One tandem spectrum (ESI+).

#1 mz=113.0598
57.0336,822 [C3H5O+ (C3H4O lost)]
62.9294,284
67.0542,696 [C5H7+ (CH2O2 lost)]
69.0341,108 [C4H5O+ (C2H4O lost)]
69.0449,532
69.0699,154 [C5H9+ (CO2 lost)]
70.0288,263
71.0134,108 [C3H3O2+ (C3H6 lost)]
71.0491,207 [C4H7O+ (C2H2O lost)]
79.0543,306
80.9930,99
85.0283,99 [C4H5O2+ (C2H4 lost)]
85.0644,869 [C5H9O+ (CO lost)]
95.0491,999 [C6H7O+ (H2O lost)]
96.0082,264
96.0812,342
99.0028,412
113.0583,654 [C6H9O2+ precursor]
Call: Composition C6H9O2+; not identified further. Observed at 278 s.

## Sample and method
Species: Mus musculus
Mass spectrometer: Q Exactive HF
Study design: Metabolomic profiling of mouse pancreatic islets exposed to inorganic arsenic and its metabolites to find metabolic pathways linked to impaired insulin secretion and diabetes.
Sample metadata: material: pancreatic islets
Title: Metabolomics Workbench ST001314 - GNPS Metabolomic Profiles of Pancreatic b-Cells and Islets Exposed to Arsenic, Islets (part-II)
